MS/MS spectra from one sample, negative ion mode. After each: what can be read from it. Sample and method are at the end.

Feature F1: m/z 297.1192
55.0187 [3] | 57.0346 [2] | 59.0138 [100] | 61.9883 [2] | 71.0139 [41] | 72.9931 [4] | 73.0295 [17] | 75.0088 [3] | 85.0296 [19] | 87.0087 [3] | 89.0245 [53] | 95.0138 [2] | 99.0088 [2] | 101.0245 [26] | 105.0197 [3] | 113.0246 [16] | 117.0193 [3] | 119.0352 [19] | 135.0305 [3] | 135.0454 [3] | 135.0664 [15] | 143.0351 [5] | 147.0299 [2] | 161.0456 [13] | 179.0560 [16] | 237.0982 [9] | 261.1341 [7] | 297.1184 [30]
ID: Composition C11H21O9-; not identified further. Confidence 1.00. Energy setting: 27.5.
Peak formulas, by exact mass: 297.1184 precursor | 237.0982 C9H17O7- | 179.0560 C6H11O6- | 161.0456 C6H9O5- | 143.0351 C6H7O4- | 135.0664 C5H11O4- | 119.0352 C4H7O4- | 113.0246 C5H5O3- | 101.0245 C4H5O3- | 89.0245 C3H5O3- | 85.0296 C4H5O2- | 73.0295 C3H5O2- | 72.9931 C2HO3- | 71.0139 C3H3O2- | 59.0138 C2H3O2-

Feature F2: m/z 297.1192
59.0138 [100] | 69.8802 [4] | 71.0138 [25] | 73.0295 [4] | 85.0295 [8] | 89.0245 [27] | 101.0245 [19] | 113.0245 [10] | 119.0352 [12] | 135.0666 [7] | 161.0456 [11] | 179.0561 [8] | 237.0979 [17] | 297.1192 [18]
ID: Composition C11H21O9-; not identified further. Confidence 1.00. Energy setting: 27.5.
Peak formulas, by exact mass: 297.1192 precursor | 237.0979 C9H17O7- | 179.0561 C6H11O6- | 161.0456 C6H9O5- | 135.0666 C5H11O4- | 119.0352 C4H7O4- | 113.0245 C5H5O3- | 101.0245 C4H5O3- | 89.0245 C3H5O3- | 85.0295 C4H5O2- | 71.0138 C3H3O2- | 59.0138 C2H3O2-

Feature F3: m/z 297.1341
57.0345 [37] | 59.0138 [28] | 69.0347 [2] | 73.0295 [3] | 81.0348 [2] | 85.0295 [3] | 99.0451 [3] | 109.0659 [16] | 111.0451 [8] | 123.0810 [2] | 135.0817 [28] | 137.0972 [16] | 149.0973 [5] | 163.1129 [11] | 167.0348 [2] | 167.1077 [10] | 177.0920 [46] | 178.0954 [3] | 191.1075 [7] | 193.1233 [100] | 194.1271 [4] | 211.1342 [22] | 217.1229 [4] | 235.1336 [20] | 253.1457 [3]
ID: Likely formula C15H22O6 ([M-H]-, ion C15H21O6-). Confidence 0.98. Energy setting: 27.5.
Peak formulas, by exact mass: 235.1336 C14H19O3- | 211.1342 C12H19O3- | 193.1233 C12H17O2- | 191.1075 C12H15O2- | 177.0920 C11H13O2- | 167.1077 C10H15O2- | 163.1129 C11H15O- | 149.0973 C10H13O- | 137.0972 C9H13O- | 135.0817 C9H11O- | 111.0451 C6H7O2- | 109.0659 C7H9O- | 59.0138 C2H3O2- | 57.0345 C3H5O-

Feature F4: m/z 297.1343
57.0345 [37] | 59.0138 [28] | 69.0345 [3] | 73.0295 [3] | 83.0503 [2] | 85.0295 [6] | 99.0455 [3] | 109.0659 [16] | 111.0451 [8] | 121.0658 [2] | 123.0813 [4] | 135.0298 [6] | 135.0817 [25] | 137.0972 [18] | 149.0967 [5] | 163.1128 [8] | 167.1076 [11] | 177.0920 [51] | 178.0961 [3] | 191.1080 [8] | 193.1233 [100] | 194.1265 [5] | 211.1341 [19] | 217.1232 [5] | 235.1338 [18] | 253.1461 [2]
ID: Likely formula C15H22O6 ([M-H]-, ion C15H21O6-). Confidence 0.98. Energy setting: 27.5.
Peak formulas, by exact mass: 235.1338 C14H19O3- | 217.1232 C14H17O2- | 211.1341 C12H19O3- | 193.1233 C12H17O2- | 191.1080 C12H15O2- | 177.0920 C11H13O2- | 167.1076 C10H15O2- | 163.1128 C11H15O- | 149.0967 C10H13O- | 137.0972 C9H13O- | 135.0817 C9H11O- | 135.0298 C4H7O5- | 123.0813 C8H11O- | 111.0451 C6H7O2- | 109.0659 C7H9O- | 85.0295 C4H5O2- | 59.0138 C2H3O2- | 57.0345 C3H5O-

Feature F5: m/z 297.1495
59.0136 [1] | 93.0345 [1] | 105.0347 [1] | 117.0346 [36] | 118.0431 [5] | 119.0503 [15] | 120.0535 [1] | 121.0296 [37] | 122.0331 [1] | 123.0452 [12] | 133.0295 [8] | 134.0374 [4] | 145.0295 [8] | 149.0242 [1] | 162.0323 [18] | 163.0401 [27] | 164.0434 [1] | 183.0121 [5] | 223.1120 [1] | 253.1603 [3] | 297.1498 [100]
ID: Likely formula C19H22O3 ([M-H]-, ion C19H21O3-). Class: Cinnamic acids and derivatives. Confidence 0.98. Energy setting: 27.5.
Peak formulas, by exact mass: 297.1498 precursor | 253.1603 C18H21O- | 163.0401 C9H7O3- | 162.0323 C9H6O3-• | 145.0295 C9H5O2- | 134.0374 C8H6O2-• | 133.0295 C8H5O2- | 123.0452 C7H7O2- | 121.0296 C7H5O2- | 119.0503 C8H7O- | 118.0431 C8H6O-• | 117.0346 C8H5O-

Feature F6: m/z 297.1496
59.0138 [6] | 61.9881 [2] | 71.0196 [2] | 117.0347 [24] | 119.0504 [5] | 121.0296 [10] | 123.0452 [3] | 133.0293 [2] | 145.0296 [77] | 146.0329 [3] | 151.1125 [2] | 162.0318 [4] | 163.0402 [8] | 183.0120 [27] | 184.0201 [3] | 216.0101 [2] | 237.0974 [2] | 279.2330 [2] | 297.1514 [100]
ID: Likely formula C19H22O3 ([M-H]-, ion C19H21O3-). Class: Cinnamic acids and derivatives. Confidence 0.95. Energy setting: 27.5.
Peak formulas, by exact mass: 297.1514 precursor | 163.0402 C9H7O3- | 145.0296 C9H5O2- | 121.0296 C7H5O2- | 119.0504 C8H7O- | 117.0347 C8H5O- | 59.0138 C2H3O2-

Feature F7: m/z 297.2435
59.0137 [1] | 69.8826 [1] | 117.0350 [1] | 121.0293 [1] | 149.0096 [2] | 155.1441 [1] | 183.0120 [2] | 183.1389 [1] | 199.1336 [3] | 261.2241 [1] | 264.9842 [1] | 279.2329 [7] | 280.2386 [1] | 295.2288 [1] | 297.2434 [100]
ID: Likely formula C18H34O3 ([M-H]-, ion C18H33O3-). Class: Fatty Acyls. Confidence 0.95. Energy setting: 27.5.
Candidates for C18H34O3 [M-H]-, with the chance of each: 10-(3-hexyloxiran-2-yl)decanoic acid, CCCCCCC1OC1CCCCCCCCCC(=O)O: 0.30 | something else: 0.70
Peak formulas, by exact mass: 297.2434 precursor | 279.2329 C18H31O2- | 261.2241 C18H29O- | 199.1336 C11H19O3- | 183.1389 C11H19O2- | 155.1441 C10H19O- | 59.0137 C2H3O2-

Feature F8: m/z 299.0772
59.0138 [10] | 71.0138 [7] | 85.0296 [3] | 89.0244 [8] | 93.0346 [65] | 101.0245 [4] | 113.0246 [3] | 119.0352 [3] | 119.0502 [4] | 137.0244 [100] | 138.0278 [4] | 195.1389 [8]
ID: Likely formula C13H16O8 ([M-H]-, ion C13H15O8-). Class: Organooxygen compounds. Confidence 0.98. Energy setting: 27.5.
Candidates for C13H16O8 [M-H]-, with the chance of each: Benzoic acid + 1O, O-Hex, O=C(O)c1ccc(OC2OC(CO)C(O)C(O)C2O)cc1: 0.15 | something else: 0.85
Peak formulas, by exact mass: 137.0244 C7H5O3- | 93.0346 C6H5O- | 89.0244 C3H5O3- | 71.0138 C3H3O2- | 59.0138 C2H3O2-

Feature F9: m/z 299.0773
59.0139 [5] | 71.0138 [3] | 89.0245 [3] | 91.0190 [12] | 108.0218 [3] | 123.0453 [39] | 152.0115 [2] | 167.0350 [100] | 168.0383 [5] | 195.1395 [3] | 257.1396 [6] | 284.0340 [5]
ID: Likely formula C13H16O8 ([M-H]-, ion C13H15O8-). Confidence 0.98. Energy setting: 27.5.
Peak formulas, by exact mass: 167.0350 C8H7O4- | 123.0453 C7H7O2- | 59.0139 C2H3O2-

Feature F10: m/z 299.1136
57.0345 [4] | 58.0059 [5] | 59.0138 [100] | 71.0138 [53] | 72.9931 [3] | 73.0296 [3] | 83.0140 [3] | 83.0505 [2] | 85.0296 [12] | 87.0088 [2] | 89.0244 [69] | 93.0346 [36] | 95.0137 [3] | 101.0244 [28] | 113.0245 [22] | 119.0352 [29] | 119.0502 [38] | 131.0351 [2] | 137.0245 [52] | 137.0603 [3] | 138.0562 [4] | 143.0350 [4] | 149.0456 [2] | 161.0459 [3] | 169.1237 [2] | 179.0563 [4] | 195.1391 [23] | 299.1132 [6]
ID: Level 2: Salidroside | C14H20O7 | [M-H]- | C1(O)C(OCCc2ccc(O)cc2)OC(CO)C(O)C1O No standard was run, so an isomer is possible. Belongs to Organic oxygen compounds / Organooxygen compounds. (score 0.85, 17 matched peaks). Energy setting: 27.5.
Peak formulas, by exact mass: 299.1132 precursor | 137.0603 C8H9O2- | 137.0245 C7H5O3- | 119.0502 C8H7O- | 119.0352 C4H7O4- | 113.0245 C5H5O3- | 101.0244 C4H5O3- | 95.0137 C5H3O2- | 89.0244 C3H5O3- | 87.0088 C3H3O3- | 85.0296 C4H5O2- | 83.0140 C4H3O2- | 73.0296 C3H5O2- | 72.9931 C2HO3- | 71.0138 C3H3O2- | 59.0138 C2H3O2- | 57.0345 C3H5O-

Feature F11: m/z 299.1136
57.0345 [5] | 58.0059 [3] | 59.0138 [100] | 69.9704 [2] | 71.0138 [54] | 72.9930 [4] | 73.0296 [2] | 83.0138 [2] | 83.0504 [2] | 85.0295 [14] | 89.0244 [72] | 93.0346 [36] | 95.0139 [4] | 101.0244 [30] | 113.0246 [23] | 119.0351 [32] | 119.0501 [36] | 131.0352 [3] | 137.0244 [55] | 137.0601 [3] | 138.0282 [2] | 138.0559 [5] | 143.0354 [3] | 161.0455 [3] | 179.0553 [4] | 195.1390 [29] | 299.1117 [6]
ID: Tentative: Salidroside (C14H20O7, [M-H]-), OCC1OC(OCCc2ccc(O)cc2)C(O)C(O)C1O, or a close isomer. (Organic oxygen compounds / Organooxygen compounds). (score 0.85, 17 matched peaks). Energy setting: 27.5.
Peak formulas, by exact mass: 299.1117 precursor | 137.0244 C7H5O3- | 119.0501 C8H7O- | 119.0351 C4H7O4- | 113.0246 C5H5O3- | 101.0244 C4H5O3- | 95.0139 C5H3O2- | 89.0244 C3H5O3- | 85.0295 C4H5O2- | 83.0138 C4H3O2- | 73.0296 C3H5O2- | 72.9930 C2HO3- | 71.0138 C3H3O2- | 59.0138 C2H3O2- | 57.0345 C3H5O-

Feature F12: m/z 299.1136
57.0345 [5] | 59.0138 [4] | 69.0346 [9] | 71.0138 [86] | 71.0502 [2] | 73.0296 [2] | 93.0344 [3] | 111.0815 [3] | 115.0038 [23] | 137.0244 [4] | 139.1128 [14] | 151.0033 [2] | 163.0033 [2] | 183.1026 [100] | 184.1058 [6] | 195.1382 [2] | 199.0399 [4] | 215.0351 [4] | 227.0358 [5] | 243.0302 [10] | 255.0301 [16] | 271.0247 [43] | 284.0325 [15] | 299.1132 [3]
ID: Composition C14H19O7-; not identified further. Confidence 0.97. Energy setting: 27.5.
Peak formulas, by exact mass: 299.1132 precursor | 183.1026 C10H15O3- | 139.1128 C9H15O- | 115.0038 C4H3O4- | 71.0138 C3H3O2- | 69.0346 C4H5O- | 59.0138 C2H3O2- | 57.0345 C3H5O-

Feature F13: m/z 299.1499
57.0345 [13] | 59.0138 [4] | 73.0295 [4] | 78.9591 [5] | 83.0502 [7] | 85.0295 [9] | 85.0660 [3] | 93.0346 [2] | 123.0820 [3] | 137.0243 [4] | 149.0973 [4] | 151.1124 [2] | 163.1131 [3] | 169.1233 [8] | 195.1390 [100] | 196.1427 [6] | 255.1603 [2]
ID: Likely formula C15H24O6 ([M-H]-, ion C15H23O6-). Confidence 0.97. Energy setting: 27.5.
Peak formulas, by exact mass: 195.1390 C12H19O2- | 169.1233 C10H17O2- | 85.0295 C4H5O2- | 83.0502 C5H7O- | 57.0345 C3H5O-

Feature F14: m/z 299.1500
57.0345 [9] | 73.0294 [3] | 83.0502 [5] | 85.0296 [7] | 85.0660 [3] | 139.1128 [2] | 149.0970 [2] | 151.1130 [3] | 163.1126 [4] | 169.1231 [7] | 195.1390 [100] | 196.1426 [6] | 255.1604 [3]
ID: Likely formula C15H24O6 ([M-H]-, ion C15H23O6-). Confidence 0.97. Energy setting: 27.5.
Peak formulas, by exact mass: 195.1390 C12H19O2- | 169.1231 C10H17O2- | 85.0296 C4H5O2- | 83.0502 C5H7O- | 57.0345 C3H5O-

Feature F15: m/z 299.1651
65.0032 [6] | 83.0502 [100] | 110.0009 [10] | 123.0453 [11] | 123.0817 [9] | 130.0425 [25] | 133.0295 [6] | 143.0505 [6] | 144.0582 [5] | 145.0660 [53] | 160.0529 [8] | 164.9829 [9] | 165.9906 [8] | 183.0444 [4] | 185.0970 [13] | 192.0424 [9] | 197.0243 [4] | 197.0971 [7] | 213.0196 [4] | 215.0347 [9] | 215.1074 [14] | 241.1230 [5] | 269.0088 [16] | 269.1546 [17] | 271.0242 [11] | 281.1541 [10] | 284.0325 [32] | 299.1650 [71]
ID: Likely formula C19H24O3 ([M-H]-, ion C19H23O3-). Confidence 1.00. Energy setting: 27.5.
Peak formulas, by exact mass: 299.1650 precursor | 269.1546 C18H21O2- | 241.1230 C16H17O2- | 215.1074 C14H15O2- | 197.0971 C14H13O- | 185.0970 C13H13O- | 145.0660 C10H9O- | 143.0505 C10H7O- | 133.0295 C8H5O2- | 130.0425 C9H6O-• | 123.0817 C8H11O- | 123.0453 C7H7O2- | 83.0502 C5H7O- | 65.0032 C4HO-

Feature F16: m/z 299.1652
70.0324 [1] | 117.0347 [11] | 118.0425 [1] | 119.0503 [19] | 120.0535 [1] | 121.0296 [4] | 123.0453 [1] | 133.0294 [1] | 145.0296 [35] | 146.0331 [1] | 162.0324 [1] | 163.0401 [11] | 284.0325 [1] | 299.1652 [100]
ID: Likely formula C19H24O3 ([M-H]-, ion C19H23O3-). Class: Cinnamic acids and derivatives. Confidence 0.92. Energy setting: 27.5.
Candidates for C19H24O3 [M-H]-, with the chance of each: CC1(C)C2CCC1(C)C(OC(=O)C=Cc1ccc(O)cc1)C2: 0.41 | CC12CCC(C(OC(=O)C=Cc3ccc(O)cc3)C1)C2(C)C: 0.19 | CC12CCC(C1)C(C)(C)C2OC(=O)C=Cc1ccc(O)cc1: 0.14 | something else: 0.26
Peak formulas, by exact mass: 299.1652 precursor | 163.0401 C9H7O3- | 145.0296 C9H5O2- | 121.0296 C7H5O2- | 119.0503 C8H7O- | 117.0347 C8H5O-

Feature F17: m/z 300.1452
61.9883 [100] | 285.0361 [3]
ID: Composition C14H22NO6-; not identified further. Confidence 0.95. Energy setting: 27.5.

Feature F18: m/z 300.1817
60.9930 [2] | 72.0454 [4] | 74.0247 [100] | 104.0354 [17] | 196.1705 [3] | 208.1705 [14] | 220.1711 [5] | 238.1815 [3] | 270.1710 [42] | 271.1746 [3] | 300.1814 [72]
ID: Likely formula C15H27NO5 ([M-H]-, ion C15H26NO5-). Class: Carboxylic acids and derivatives. Confidence 0.99. Energy setting: 27.5.
Peak formulas, by exact mass: 300.1814 precursor | 270.1710 C14H24NO4- | 220.1711 C14H22NO- | 208.1705 C13H22NO- | 104.0354 C3H6NO3- | 74.0247 C2H4NO2-

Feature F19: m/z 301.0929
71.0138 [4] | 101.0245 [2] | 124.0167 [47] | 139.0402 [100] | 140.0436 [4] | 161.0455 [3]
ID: Likely formula C13H18O8 ([M-H]-, ion C13H17O8-). Class: Organooxygen compounds. Confidence 0.99. Energy setting: 27.5.
Peak formulas, by exact mass: 139.0402 C7H7O3- | 124.0167 C6H4O3-•

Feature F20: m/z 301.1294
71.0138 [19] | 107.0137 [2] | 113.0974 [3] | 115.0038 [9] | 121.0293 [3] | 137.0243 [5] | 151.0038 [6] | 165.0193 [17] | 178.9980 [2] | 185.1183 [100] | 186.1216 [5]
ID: Likely formula C14H22O7 ([M-H]-, ion C14H21O7-). Confidence 0.96. Energy setting: 27.5.
Peak formulas, by exact mass: 185.1183 C10H17O3- | 165.0193 C8H5O4- | 137.0243 C7H5O3- | 115.0038 C4H3O4- | 71.0138 C3H3O2-

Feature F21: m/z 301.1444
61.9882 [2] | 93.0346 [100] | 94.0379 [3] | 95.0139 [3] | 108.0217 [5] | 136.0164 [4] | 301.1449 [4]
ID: Likely formula C18H22O4 ([M-H]-, ion C18H21O4-). Confidence 0.76. Energy setting: 27.5.
Peak formulas, by exact mass: 301.1449 precursor | 93.0346 C6H5O-

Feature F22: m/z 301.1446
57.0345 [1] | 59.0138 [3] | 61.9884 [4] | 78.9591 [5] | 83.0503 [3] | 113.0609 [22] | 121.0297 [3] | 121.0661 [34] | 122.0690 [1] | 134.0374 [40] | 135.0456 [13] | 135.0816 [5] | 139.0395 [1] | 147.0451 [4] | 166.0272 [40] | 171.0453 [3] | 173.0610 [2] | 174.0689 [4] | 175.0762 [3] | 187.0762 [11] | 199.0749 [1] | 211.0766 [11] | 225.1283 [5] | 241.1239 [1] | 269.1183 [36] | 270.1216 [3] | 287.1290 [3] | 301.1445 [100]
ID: Composition C18H21O4-; not identified further. Confidence 1.00. Energy setting: 27.5.
Peak formulas, by exact mass: 301.1445 precursor | 287.1290 C17H19O4- | 269.1183 C17H17O3- | 225.1283 C16H17O- | 211.0766 C14H11O2- | 187.0762 C12H11O2- | 175.0762 C11H11O2- | 174.0689 C11H10O2-• | 173.0610 C11H9O2- | 171.0453 C11H7O2- | 166.0272 C8H6O4-• | 147.0451 C9H7O2- | 135.0816 C9H11O- | 135.0456 C8H7O2- | 134.0374 C8H6O2-• | 121.0661 C8H9O- | 121.0297 C7H5O2- | 113.0609 C6H9O2- | 83.0503 C5H7O- | 59.0138 C2H3O2-

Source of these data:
Study organism: Zanthoxylum armatum
Mass spectrometer: Q Exactive
Data set: Reference metabolome of Zanthoxylum armatum, several tissues, redundant spectra removed
